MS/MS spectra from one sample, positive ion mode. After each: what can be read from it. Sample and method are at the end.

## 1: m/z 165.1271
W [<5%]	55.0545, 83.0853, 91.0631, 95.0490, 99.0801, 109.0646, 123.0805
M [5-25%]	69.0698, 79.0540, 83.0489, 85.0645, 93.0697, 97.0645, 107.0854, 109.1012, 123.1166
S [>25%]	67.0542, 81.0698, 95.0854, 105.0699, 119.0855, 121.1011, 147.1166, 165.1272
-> The ion is C11H17O+. Likely class: Organooxygen compounds. (p = 1.00). It comes off at 6.3 min.

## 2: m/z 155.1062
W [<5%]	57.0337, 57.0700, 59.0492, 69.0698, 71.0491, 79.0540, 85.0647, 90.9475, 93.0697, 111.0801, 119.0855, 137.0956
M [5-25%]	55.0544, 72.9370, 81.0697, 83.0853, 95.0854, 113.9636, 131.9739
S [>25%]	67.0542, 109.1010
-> The ion is C9H15O2+. May be an in-source fragment. (p = 1.00). It comes off at 6.3 min.

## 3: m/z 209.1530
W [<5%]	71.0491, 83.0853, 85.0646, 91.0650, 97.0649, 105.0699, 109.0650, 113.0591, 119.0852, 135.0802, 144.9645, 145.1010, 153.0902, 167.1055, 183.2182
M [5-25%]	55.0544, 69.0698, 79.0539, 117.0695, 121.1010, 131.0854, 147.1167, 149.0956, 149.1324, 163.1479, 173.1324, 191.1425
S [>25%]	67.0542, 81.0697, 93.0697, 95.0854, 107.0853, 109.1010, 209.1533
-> The ion is C13H21O2+. (p = 1.00). It comes off at 6.3 min.

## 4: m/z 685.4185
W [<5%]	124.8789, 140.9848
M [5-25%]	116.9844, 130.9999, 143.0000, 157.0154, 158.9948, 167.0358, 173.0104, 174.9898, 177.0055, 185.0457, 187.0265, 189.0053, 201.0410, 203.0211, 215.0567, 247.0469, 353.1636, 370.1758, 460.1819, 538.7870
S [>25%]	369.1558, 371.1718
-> Unassigned. It comes off at 6.4 min.

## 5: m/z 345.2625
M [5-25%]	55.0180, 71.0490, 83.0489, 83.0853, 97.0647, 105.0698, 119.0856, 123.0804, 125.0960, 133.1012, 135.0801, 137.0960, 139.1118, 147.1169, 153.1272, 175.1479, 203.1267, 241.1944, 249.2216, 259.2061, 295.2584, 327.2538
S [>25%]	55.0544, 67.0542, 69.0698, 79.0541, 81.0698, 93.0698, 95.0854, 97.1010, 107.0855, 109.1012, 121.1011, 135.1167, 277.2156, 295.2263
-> C19H37O5+; most likely C19H36O5 as [M+H]+. No structure assigned. Likely class: Fatty Acyls. (p = 0.98). It comes off at 6.4 min.

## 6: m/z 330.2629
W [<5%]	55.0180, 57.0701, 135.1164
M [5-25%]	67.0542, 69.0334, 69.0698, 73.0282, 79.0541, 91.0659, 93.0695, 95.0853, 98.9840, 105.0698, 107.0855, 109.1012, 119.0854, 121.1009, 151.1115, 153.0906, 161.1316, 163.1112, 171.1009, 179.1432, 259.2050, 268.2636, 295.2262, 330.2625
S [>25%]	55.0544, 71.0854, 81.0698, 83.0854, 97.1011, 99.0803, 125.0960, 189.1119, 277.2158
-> C18H36NO4+; most likely C18H32O4 as [M+NH4]+. No structure assigned. Likely class: Fatty Acyls. (p = 0.97). It comes off at 6.4 min.

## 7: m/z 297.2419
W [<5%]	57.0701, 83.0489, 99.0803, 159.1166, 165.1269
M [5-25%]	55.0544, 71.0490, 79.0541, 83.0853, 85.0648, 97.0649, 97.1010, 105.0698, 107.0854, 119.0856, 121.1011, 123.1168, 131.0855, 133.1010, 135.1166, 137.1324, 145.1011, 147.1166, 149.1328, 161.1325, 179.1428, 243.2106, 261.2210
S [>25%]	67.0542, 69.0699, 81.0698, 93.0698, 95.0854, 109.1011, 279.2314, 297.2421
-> The ion is C18H33O3+. (p = 1.00). It comes off at 6.4 min.

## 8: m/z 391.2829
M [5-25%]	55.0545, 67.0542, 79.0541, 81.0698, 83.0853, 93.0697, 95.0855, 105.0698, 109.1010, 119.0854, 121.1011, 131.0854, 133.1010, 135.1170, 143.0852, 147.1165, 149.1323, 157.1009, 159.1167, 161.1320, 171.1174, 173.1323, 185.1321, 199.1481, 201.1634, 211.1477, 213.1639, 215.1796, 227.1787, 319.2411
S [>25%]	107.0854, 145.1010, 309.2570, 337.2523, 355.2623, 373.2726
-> Losses: H2O (water) to 373.2726, H4O2 (two waters) to 355.2623. Putatively 12-Ketolithocholic acid (C24H38O4, [M+H]+): CC(CCC(=O)O)C1CCC2C3CCC4CC(O)CCC4(C)C3CC(=O)C12C. (Lipids and lipid-like molecules > Steroids and steroid derivatives). It comes off at 6.4 min.

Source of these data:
Organism: Mus musculus
Acquired on: Q Exactive
Genotype: wild type
Extract: 70% methanol
Material: feces
Dataset: BAAT knockout mouse metabolome
